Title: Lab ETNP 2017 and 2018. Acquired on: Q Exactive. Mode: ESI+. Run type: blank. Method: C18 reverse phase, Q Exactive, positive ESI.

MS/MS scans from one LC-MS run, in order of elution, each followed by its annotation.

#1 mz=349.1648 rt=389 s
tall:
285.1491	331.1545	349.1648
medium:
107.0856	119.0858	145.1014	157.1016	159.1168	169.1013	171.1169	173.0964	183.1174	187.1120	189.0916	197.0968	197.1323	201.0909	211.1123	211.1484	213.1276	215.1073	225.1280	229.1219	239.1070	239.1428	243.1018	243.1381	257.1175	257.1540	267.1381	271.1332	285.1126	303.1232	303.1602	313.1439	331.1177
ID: Ion formula C19H25O6+; adduct and structure open. Estimated probability 1.00.
Fragment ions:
349.1648: C19H25O6+ (precursor)
331.1545: C19H23O5+ (H2O lost)
313.1439: C19H21O4+ (2 H2O lost)
303.1602: C18H23O4+ (CH2O2 lost)
303.1232: C17H19O5+ (C2H6O lost)
285.1491: C18H21O3+ (CH2O2 + H2O lost)
285.1126: C17H17O4+ (C2H8O2 lost)
271.1332: C17H19O3+ (C2H6O3 lost)
267.1381: C18H19O2+ (CH6O4 lost)
257.1540: C17H21O2+ (C2H4O4 lost)
257.1175: C16H17O3+ (C3H8O3 lost)
243.1381: C16H19O2+
243.1018: C15H15O3+
239.1428: C17H19O+
239.1070: C16H15O2+
229.1219: C15H17O2+
225.1280: C16H17O+
215.1073: C14H15O2+
213.1276: C15H17O+
211.1484: C16H19+
211.1123: C15H15O+
201.0909: C13H13O2+
197.1323: C15H17+
197.0968: C14H13O+
189.0916: C12H13O2+
187.1120: C13H15O+
183.1174: C14H15+
173.0964: C12H13O+
171.1169: C13H15+
169.1013: C13H13+
159.1168: C12H15+
157.1016: C12H13+
145.1014: C11H13+
119.0858: C9H11+
107.0856: C8H11+

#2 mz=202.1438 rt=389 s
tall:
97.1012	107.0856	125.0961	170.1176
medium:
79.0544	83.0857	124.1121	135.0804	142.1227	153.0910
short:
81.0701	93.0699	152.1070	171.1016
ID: Ion formula C10H20NO3+; adduct and structure open. Class: Fatty Acyls. Estimated probability 1.00.
Fragment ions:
171.1016: C9H15O3+ (CH5N lost)
170.1176: C9H16NO2+ (CH4O lost)
153.0910: C9H13O2+ (CH7NO lost)
152.1070: C9H14NO+ (CH6O2 lost)
142.1227: C8H16NO+ (C2H4O2 lost)
135.0804: C9H11O+ (CH9NO2 lost)
125.0961: C8H13O+ (C2H7NO2 lost)
124.1121: C8H14N+ (C2H6O3 lost)
107.0856: C8H11+ (C2H9NO3 lost)
97.1012: C7H13+
93.0699: C7H9+
83.0857: C6H11+
79.0544: C6H7+

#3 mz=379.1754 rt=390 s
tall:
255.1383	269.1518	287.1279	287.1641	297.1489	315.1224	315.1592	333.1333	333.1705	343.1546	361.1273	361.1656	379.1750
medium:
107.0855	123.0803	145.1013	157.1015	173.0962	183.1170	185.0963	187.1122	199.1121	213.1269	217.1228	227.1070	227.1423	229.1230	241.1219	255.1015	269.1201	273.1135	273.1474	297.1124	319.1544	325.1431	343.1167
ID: Likely formula C20H26O7 ([M+H]+, ion C20H27O7+). Estimated probability 0.93.
Fragment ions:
379.1750: C20H27O7+ (precursor)
361.1656: C20H25O6+ (H2O lost)
343.1546: C20H23O5+ (2 H2O lost)
333.1705: C19H25O5+ (CH2O2 lost)
333.1333: C18H21O6+ (C2H6O lost)
325.1431: C20H21O4+ (3 H2O lost)
319.1544: C18H23O5+ (C2H4O2 lost)
315.1592: C19H23O4+ (CH2O2 + H2O lost)
315.1224: C18H19O5+ (C2H8O2 lost)
297.1489: C19H21O3+ (CH6O4 lost)
297.1124: C18H17O4+ (C2H10O3 lost)
287.1641: C18H23O3+ (C2H4O4 lost)
287.1279: C17H19O4+ (C3H8O3 lost)
255.1383: C17H19O2+
241.1219: C16H17O2+
229.1230: C15H17O2+
227.1070: C15H15O2+
217.1228: C14H17O2+
213.1269: C15H17O+
199.1121: C14H15O+
187.1122: C13H15O+
185.0963: C13H13O+
183.1170: C14H15+
173.0962: C12H13O+
157.1015: C12H13+
145.1013: C11H13+
123.0803: C8H11O+
107.0855: C8H11+

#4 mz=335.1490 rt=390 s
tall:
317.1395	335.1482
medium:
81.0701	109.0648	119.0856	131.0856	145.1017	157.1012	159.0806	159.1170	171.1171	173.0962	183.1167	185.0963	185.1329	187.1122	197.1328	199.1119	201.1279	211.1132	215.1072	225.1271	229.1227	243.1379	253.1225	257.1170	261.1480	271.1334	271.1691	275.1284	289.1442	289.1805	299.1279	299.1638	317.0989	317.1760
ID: Ion formula C18H23O6+; adduct and structure open. Estimated probability 1.00.
Fragment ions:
335.1482: C18H23O6+ (precursor)
317.1395: C18H21O5+ (H2O lost)
299.1279: C18H19O4+ (2 H2O lost)
289.1442: C17H21O4+ (CH2O2 lost)
275.1284: C16H19O4+ (C2H4O2 lost)
271.1334: C17H19O3+ (CH2O2 + H2O lost)
261.1480: C16H21O3+ (C2H2O3 lost)
257.1170: C16H17O3+ (C2H6O3 lost)
253.1225: C17H17O2+ (CH6O4 lost)
243.1379: C16H19O2+ (C2H4O4 lost)
229.1227: C15H17O2+
225.1271: C16H17O+
215.1072: C14H15O2+
201.1279: C14H17O+
199.1119: C14H15O+
197.1328: C15H17+
187.1122: C13H15O+
185.1329: C14H17+
185.0963: C13H13O+
183.1167: C14H15+
173.0962: C12H13O+
171.1171: C13H15+
159.1170: C12H15+
159.0806: C11H11O+
157.1012: C12H13+
145.1017: C11H13+
131.0856: C10H11+
119.0856: C9H11+
109.0648: C7H9O+
81.0701: C6H9+

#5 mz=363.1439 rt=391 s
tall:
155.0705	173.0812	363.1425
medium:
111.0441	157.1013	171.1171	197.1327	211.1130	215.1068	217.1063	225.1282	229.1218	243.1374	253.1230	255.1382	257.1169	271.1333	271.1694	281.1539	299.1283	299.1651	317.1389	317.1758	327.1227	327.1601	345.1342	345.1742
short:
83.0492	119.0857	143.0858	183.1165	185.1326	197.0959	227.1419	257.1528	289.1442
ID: Ion formula C19H23O7+; adduct and structure open. Estimated probability 1.00.
Fragment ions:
363.1425: C19H23O7+ (precursor)
345.1342: C19H21O6+ (H2O lost)
327.1227: C19H19O5+ (2 H2O lost)
317.1389: C18H21O5+ (CH2O2 lost)
299.1283: C18H19O4+ (CH2O2 + H2O lost)
289.1442: C17H21O4+ (C2H2O3 lost)
271.1333: C17H19O3+ (C2H4O4 lost)
257.1169: C16H17O3+
255.1382: C17H19O2+
253.1230: C17H17O2+
243.1374: C16H19O2+
229.1218: C15H17O2+
225.1282: C16H17O+
217.1063: C10H17O5+
215.1068: C14H15O2+
197.1327: C15H17+
197.0959: C14H13O+
185.1326: C14H17+
183.1165: C14H15+
173.0812: C8H13O4+
171.1171: C13H15+
157.1013: C12H13+
155.0705: C8H11O3+
143.0858: C11H11+
119.0857: C9H11+
111.0441: C6H7O2+
83.0492: C5H7O+

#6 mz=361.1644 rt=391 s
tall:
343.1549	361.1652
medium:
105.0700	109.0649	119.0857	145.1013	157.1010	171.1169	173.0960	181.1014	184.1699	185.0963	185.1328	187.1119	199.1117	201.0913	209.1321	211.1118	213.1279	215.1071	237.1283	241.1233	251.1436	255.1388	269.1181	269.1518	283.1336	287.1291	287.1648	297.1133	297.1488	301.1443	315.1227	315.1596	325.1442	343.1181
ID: Ion formula C20H25O6+; adduct and structure open. Estimated probability 1.00.
Fragment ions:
361.1652: C20H25O6+ (precursor)
343.1549: C20H23O5+ (H2O lost)
325.1442: C20H21O4+ (2 H2O lost)
315.1596: C19H23O4+ (CH2O2 lost)
315.1227: C18H19O5+ (C2H6O lost)
301.1443: C18H21O4+ (C2H4O2 lost)
297.1488: C19H21O3+ (CH2O2 + H2O lost)
297.1133: C18H17O4+ (C2H8O2 lost)
287.1648: C18H23O3+ (C2H2O3 lost)
283.1336: C18H19O3+ (C2H6O3 lost)
269.1181: C17H17O3+ (C3H8O3 lost)
255.1388: C17H19O2+
251.1436: C18H19O+
241.1233: C16H17O2+
237.1283: C17H17O+
215.1071: C14H15O2+
213.1279: C15H17O+
211.1118: C15H15O+
209.1321: C16H17+
201.0913: C13H13O2+
199.1117: C14H15O+
187.1119: C13H15O+
185.1328: C14H17+
185.0963: C13H13O+
181.1014: C14H13+
173.0960: C12H13O+
171.1169: C13H15+
157.1010: C12H13+
145.1013: C11H13+
119.0857: C9H11+
109.0649: C7H9O+
105.0700: C8H9+

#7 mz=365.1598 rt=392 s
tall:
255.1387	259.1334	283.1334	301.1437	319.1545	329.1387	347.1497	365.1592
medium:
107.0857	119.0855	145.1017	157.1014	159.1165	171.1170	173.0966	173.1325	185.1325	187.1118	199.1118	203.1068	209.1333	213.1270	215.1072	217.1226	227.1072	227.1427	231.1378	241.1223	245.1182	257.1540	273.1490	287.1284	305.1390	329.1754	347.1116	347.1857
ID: Likely formula C19H24O7 ([M+H]+, ion C19H25O7+). Estimated probability 0.89.
Fragment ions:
365.1592: C19H25O7+ (precursor)
347.1497: C19H23O6+ (H2O lost)
329.1387: C19H21O5+ (2 H2O lost)
319.1545: C18H23O5+ (CH2O2 lost)
305.1390: C17H21O5+ (C2H4O2 lost)
301.1437: C18H21O4+ (CH2O2 + H2O lost)
287.1284: C17H19O4+ (C2H6O3 lost)
283.1334: C18H19O3+ (CH6O4 lost)
273.1490: C17H21O3+ (C2H4O4 lost)
259.1334: C16H19O3+
257.1540: C17H21O2+
255.1387: C17H19O2+
245.1182: C15H17O3+
241.1223: C16H17O2+
231.1378: C15H19O2+
227.1427: C16H19O+
227.1072: C15H15O2+
217.1226: C14H17O2+
215.1072: C14H15O2+
213.1270: C15H17O+
209.1333: C16H17+
203.1068: C13H15O2+
199.1118: C14H15O+
187.1118: C13H15O+
185.1325: C14H17+
173.1325: C13H17+
173.0966: C12H13O+
171.1170: C13H15+
159.1165: C12H15+
157.1014: C12H13+
145.1017: C11H13+
119.0855: C9H11+
107.0857: C8H11+

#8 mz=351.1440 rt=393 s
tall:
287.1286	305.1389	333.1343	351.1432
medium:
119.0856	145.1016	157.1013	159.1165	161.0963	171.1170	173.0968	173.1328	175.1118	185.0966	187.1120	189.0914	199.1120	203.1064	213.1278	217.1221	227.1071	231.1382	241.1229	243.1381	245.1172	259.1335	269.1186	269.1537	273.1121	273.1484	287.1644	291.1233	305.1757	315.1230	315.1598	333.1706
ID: Likely formula C18H22O7 ([M+H]+, ion C18H23O7+). Estimated probability 0.92.
Fragment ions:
351.1432: C18H23O7+ (precursor)
333.1343: C18H21O6+ (H2O lost)
315.1230: C18H19O5+ (2 H2O lost)
305.1389: C17H21O5+ (CH2O2 lost)
291.1233: C16H19O5+ (C2H4O2 lost)
287.1286: C17H19O4+ (CH2O2 + H2O lost)
273.1484: C17H21O3+ (CH2O4 lost)
273.1121: C16H17O4+ (C2H6O3 lost)
259.1335: C16H19O3+ (C2H4O4 lost)
245.1172: C15H17O3+
243.1381: C16H19O2+
241.1229: C16H17O2+
231.1382: C15H19O2+
227.1071: C15H15O2+
217.1221: C14H17O2+
213.1278: C15H17O+
203.1064: C13H15O2+
199.1120: C14H15O+
189.0914: C12H13O2+
187.1120: C13H15O+
185.0966: C13H13O+
175.1118: C12H15O+
173.1328: C13H17+
173.0968: C12H13O+
171.1170: C13H15+
161.0963: C11H13O+
159.1165: C12H15+
157.1013: C12H13+
145.1016: C11H13+
119.0856: C9H11+
Chance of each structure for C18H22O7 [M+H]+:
CCc1oc(=O)cc2c1CC1OC(=O)C3(C)C(O)C(O)C(O)C2(C)C13, p=15%
CC1C(=O)OC2CC34C5CC(C(C)(C)C)C3C(=O)OC4(C(=O)O5)C21O, p=10%
something else, p=75%

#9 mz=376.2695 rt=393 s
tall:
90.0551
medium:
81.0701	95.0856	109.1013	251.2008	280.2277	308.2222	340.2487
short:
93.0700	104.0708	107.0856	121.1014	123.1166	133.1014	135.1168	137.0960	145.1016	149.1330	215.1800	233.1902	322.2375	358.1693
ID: Likely formula C19H37NO6 ([M+H]+, ion C19H38NO6+). Class: Carboxylic acids and derivatives. Estimated probability 0.99.
Fragment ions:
340.2487: C19H34NO4+ (2 H2O lost)
322.2375: C19H32NO3+ (3 H2O lost)
308.2222: C18H30NO3+ (CH8O3 lost)
280.2277: C17H30NO2+ (C2H8O4 lost)
251.2008: C16H27O2+
233.1902: C16H25O+
215.1800: C16H23+
149.1330: C11H17+
135.1168: C10H15+
123.1166: C9H15+
121.1014: C9H13+
109.1013: C8H13+
107.0856: C8H11+
95.0856: C7H11+
93.0700: C7H9+
90.0551: C3H8NO2+
81.0701: C6H9+

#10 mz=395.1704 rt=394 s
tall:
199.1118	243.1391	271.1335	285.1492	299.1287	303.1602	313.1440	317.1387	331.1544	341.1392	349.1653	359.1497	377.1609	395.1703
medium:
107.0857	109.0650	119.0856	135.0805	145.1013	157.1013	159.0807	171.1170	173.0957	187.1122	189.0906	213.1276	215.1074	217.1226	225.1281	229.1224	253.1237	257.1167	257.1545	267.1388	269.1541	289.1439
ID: Likely formula C20H26O8 ([M+H]+, ion C20H27O8+). Class: Prenol lipids. Estimated probability 0.94.
Fragment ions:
395.1703: C20H27O8+ (precursor)
377.1609: C20H25O7+ (H2O lost)
359.1497: C20H23O6+ (2 H2O lost)
349.1653: C19H25O6+ (CH2O2 lost)
341.1392: C20H21O5+ (3 H2O lost)
331.1544: C19H23O5+ (CH2O2 + H2O lost)
317.1387: C18H21O5+ (C2H6O3 lost)
313.1440: C19H21O4+ (CH6O4 lost)
303.1602: C18H23O4+ (C2H4O4 lost)
299.1287: C18H19O4+ (C2H8O4 lost)
289.1439: C17H21O4+
285.1492: C18H21O3+
271.1335: C17H19O3+
269.1541: C18H21O2+
267.1388: C18H19O2+
257.1545: C17H21O2+
257.1167: C16H17O3+
243.1391: C16H19O2+
229.1224: C15H17O2+
225.1281: C16H17O+
217.1226: C14H17O2+
215.1074: C14H15O2+
213.1276: C15H17O+
199.1118: C14H15O+
189.0906: C12H13O2+
187.1122: C13H15O+
173.0957: C12H13O+
171.1170: C13H15+
159.0807: C11H11O+
157.1013: C12H13+
145.1013: C11H13+
135.0805: C9H11O+
119.0856: C9H11+
109.0650: C7H9O+
107.0857: C8H11+

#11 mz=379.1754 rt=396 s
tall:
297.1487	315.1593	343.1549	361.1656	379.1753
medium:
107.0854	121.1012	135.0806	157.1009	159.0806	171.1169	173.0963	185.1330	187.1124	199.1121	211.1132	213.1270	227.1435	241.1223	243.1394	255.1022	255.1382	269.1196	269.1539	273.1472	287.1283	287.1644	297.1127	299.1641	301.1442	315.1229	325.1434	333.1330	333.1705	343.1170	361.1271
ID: Likely formula C20H26O7 ([M+H]+, ion C20H27O7+). Estimated probability 0.91.
Fragment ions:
379.1753: C20H27O7+ (precursor)
361.1656: C20H25O6+ (H2O lost)
343.1549: C20H23O5+ (2 H2O lost)
333.1705: C19H25O5+ (CH2O2 lost)
333.1330: C18H21O6+ (C2H6O lost)
325.1434: C20H21O4+ (3 H2O lost)
315.1593: C19H23O4+ (CH2O2 + H2O lost)
315.1229: C18H19O5+ (C2H8O2 lost)
301.1442: C18H21O4+ (C2H6O3 lost)
299.1641: C19H23O3+ (CH4O4 lost)
297.1487: C19H21O3+ (CH6O4 lost)
297.1127: C18H17O4+ (C2H10O3 lost)
287.1644: C18H23O3+ (C2H4O4 lost)
287.1283: C17H19O4+ (C3H8O3 lost)
269.1539: C18H21O2+
255.1382: C17H19O2+
241.1223: C16H17O2+
227.1435: C16H19O+
213.1270: C15H17O+
199.1121: C14H15O+
187.1124: C13H15O+
185.1330: C14H17+
173.0963: C12H13O+
171.1169: C13H15+
159.0806: C11H11O+
157.1009: C12H13+
135.0806: C9H11O+
121.1012: C9H13+
107.0854: C8H11+

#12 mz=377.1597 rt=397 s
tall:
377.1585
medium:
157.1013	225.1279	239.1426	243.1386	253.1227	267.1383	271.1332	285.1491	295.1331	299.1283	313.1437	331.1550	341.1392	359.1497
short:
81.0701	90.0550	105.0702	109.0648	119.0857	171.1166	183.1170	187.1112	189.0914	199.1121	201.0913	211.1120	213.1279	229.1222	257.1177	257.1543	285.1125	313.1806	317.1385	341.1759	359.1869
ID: Ion formula C20H25O7+; adduct and structure open. Estimated probability 1.00.
Fragment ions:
377.1585: C20H25O7+ (precursor)
359.1497: C20H23O6+ (H2O lost)
341.1392: C20H21O5+ (2 H2O lost)
331.1550: C19H23O5+ (CH2O2 lost)
317.1385: C18H21O5+ (C2H4O2 lost)
313.1437: C19H21O4+ (CH2O2 + H2O lost)
299.1283: C18H19O4+ (C2H6O3 lost)
295.1331: C19H19O3+ (CH6O4 lost)
285.1491: C18H21O3+ (C2H4O4 lost)
285.1125: C17H17O4+ (C3H8O3 lost)
271.1332: C17H19O3+
267.1383: C18H19O2+
257.1543: C17H21O2+
257.1177: C16H17O3+
253.1227: C17H17O2+
243.1386: C16H19O2+
239.1426: C17H19O+
229.1222: C15H17O2+
225.1279: C16H17O+
213.1279: C15H17O+
211.1120: C15H15O+
201.0913: C13H13O2+
199.1121: C14H15O+
189.0914: C12H13O2+
187.1112: C13H15O+
183.1170: C14H15+
171.1166: C13H15+
157.1013: C12H13+
119.0857: C9H11+
109.0648: C7H9O+
105.0702: C8H9+
81.0701: C6H9+

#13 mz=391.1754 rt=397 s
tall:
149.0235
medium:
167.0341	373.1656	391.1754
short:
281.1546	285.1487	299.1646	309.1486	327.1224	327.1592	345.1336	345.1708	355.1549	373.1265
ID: Likely formula C21H26O7 ([M+H]+, ion C21H27O7+). Estimated probability 0.76.
Fragment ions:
391.1754: C21H27O7+ (precursor)
373.1656: C21H25O6+ (H2O lost)
345.1708: C20H25O5+ (CH2O2 lost)
327.1592: C20H23O4+ (CH2O2 + H2O lost)
309.1486: C20H21O3+ (CH6O4 lost)
299.1646: C19H23O3+ (C2H4O4 lost)
281.1546: C19H21O2+
167.0341: C8H7O4+
149.0235: C8H5O3+
Chance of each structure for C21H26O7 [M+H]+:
Salvinorin B, COC(=O)C1CC(O)C(=O)C2C1(C)CCC1C(=O)OC(c3ccoc3)CC12C, p=24%
C=C1CC23CC1(O)CCC2C12C=COC(O1)C(C)(C(=O)OC)C2C3C(=O)OC, p=10%
CCOC(=O)C1CC(O)CC2C1C1CC3(OC(c4ccoc4)CC23C)C(=O)O1, p=6%
something else, p=60%

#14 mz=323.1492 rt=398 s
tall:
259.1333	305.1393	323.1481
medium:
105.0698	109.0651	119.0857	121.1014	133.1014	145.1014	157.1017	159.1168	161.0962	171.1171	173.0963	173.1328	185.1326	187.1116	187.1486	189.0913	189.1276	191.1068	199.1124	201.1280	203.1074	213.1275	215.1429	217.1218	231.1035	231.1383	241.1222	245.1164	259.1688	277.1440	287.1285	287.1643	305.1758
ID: Ion formula C17H23O6+; adduct and structure open. Estimated probability 1.00.
Fragment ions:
323.1481: C17H23O6+ (precursor)
305.1393: C17H21O5+ (H2O lost)
287.1285: C17H19O4+ (2 H2O lost)
277.1440: C16H21O4+ (CH2O2 lost)
259.1333: C16H19O3+ (CH2O2 + H2O lost)
241.1222: C16H17O2+ (CH6O4 lost)
231.1383: C15H19O2+ (C2H4O4 lost)
217.1218: C14H17O2+
215.1429: C15H19O+
213.1275: C15H17O+
203.1074: C13H15O2+
201.1280: C14H17O+
199.1124: C14H15O+
191.1068: C12H15O2+
189.1276: C13H17O+
189.0913: C12H13O2+
187.1486: C14H19+
187.1116: C13H15O+
185.1326: C14H17+
173.1328: C13H17+
173.0963: C12H13O+
171.1171: C13H15+
161.0962: C11H13O+
159.1168: C12H15+
157.1017: C12H13+
145.1014: C11H13+
133.1014: C10H13+
121.1014: C9H13+
119.0857: C9H11+
109.0651: C7H9O+
105.0698: C8H9+

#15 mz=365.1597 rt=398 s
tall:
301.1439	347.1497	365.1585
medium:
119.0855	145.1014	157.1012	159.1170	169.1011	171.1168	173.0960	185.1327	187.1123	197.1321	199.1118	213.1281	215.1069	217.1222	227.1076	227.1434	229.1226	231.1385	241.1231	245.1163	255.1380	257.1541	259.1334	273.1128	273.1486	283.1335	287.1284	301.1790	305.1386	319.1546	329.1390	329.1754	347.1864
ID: Likely formula C19H24O7 ([M+H]+, ion C19H25O7+). Estimated probability 0.88.
Fragment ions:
365.1585: C19H25O7+ (precursor)
347.1497: C19H23O6+ (H2O lost)
329.1390: C19H21O5+ (2 H2O lost)
319.1546: C18H23O5+ (CH2O2 lost)
305.1386: C17H21O5+ (C2H4O2 lost)
301.1439: C18H21O4+ (CH2O2 + H2O lost)
287.1284: C17H19O4+ (C2H6O3 lost)
283.1335: C18H19O3+ (CH6O4 lost)
273.1486: C17H21O3+ (C2H4O4 lost)
273.1128: C16H17O4+ (C3H8O3 lost)
259.1334: C16H19O3+
257.1541: C17H21O2+
255.1380: C17H19O2+
241.1231: C16H17O2+
231.1385: C15H19O2+
229.1226: C15H17O2+
227.1434: C16H19O+
227.1076: C15H15O2+
217.1222: C14H17O2+
215.1069: C14H15O2+
213.1281: C15H17O+
199.1118: C14H15O+
197.1321: C15H17+
187.1123: C13H15O+
185.1327: C14H17+
173.0960: C12H13O+
171.1168: C13H15+
169.1011: C13H13+
159.1170: C12H15+
157.1012: C12H13+
145.1014: C11H13+
119.0855: C9H11+

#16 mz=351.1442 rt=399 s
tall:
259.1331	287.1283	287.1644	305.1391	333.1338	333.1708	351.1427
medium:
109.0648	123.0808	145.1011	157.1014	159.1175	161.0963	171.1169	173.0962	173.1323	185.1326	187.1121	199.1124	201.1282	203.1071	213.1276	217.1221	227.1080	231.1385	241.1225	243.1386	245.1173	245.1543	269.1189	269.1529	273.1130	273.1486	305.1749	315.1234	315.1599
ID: Likely formula C18H22O7 ([M+H]+, ion C18H23O7+). Estimated probability 0.87.
Fragment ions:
351.1427: C18H23O7+ (precursor)
333.1338: C18H21O6+ (H2O lost)
315.1234: C18H19O5+ (2 H2O lost)
305.1391: C17H21O5+ (CH2O2 lost)
287.1283: C17H19O4+ (CH2O2 + H2O lost)
273.1486: C17H21O3+ (CH2O4 lost)
273.1130: C16H17O4+ (C2H6O3 lost)
259.1331: C16H19O3+ (C2H4O4 lost)
245.1543: C16H21O2+
245.1173: C15H17O3+
243.1386: C16H19O2+
241.1225: C16H17O2+
231.1385: C15H19O2+
217.1221: C14H17O2+
213.1276: C15H17O+
203.1071: C13H15O2+
201.1282: C14H17O+
199.1124: C14H15O+
187.1121: C13H15O+
185.1326: C14H17+
173.1323: C13H17+
173.0962: C12H13O+
171.1169: C13H15+
161.0963: C11H13O+
159.1175: C12H15+
157.1014: C12H13+
145.1011: C11H13+
123.0808: C8H11O+
109.0648: C7H9O+

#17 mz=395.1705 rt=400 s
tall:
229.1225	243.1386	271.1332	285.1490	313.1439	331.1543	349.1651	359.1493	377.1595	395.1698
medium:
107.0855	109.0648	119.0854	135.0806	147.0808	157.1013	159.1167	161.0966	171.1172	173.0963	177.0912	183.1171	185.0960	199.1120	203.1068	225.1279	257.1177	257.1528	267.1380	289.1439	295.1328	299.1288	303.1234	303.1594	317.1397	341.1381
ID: Likely formula C20H26O8 ([M+H]+, ion C20H27O8+). Estimated probability 0.87.
Fragment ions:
395.1698: C20H27O8+ (precursor)
377.1595: C20H25O7+ (H2O lost)
359.1493: C20H23O6+ (2 H2O lost)
349.1651: C19H25O6+ (CH2O2 lost)
341.1381: C20H21O5+ (3 H2O lost)
331.1543: C19H23O5+ (CH2O2 + H2O lost)
313.1439: C19H21O4+ (CH6O4 lost)
303.1594: C18H23O4+ (C2H4O4 lost)
303.1234: C17H19O5+ (C3H8O3 lost)
299.1288: C18H19O4+ (C2H8O4 lost)
295.1328: C19H19O3+
289.1439: C17H21O4+
285.1490: C18H21O3+
271.1332: C17H19O3+
267.1380: C18H19O2+
257.1177: C16H17O3+
243.1386: C16H19O2+
229.1225: C15H17O2+
225.1279: C16H17O+
203.1068: C13H15O2+
199.1120: C14H15O+
185.0960: C13H13O+
183.1171: C14H15+
177.0912: C11H13O2+
173.0963: C12H13O+
171.1172: C13H15+
161.0966: C11H13O+
159.1167: C12H15+
157.1013: C12H13+
147.0808: C10H11O+
135.0806: C9H11O+
119.0854: C9H11+
109.0648: C7H9O+
107.0855: C8H11+

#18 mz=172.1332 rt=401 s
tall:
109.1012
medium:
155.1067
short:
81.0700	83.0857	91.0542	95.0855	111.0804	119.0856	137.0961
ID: Likely formula C9H14O2 ([M+NH4]+, ion C9H18NO2+). Estimated probability 0.83.
Fragment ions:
155.1067: C9H15O2+ (NH3 lost)
137.0961: C9H13O+ (H2O + NH3 lost)
119.0856: C9H11+ (2 H2O + NH3 lost)
111.0804: C7H11O+ (C2H7NO lost)
109.1012: C8H13+ (CH5NO2 lost)
95.0855: C7H11+ (C2H7NO2 lost)
83.0857: C6H11+ (C3H7NO2 lost)
81.0700: C6H9+ (C3H9NO2 lost)
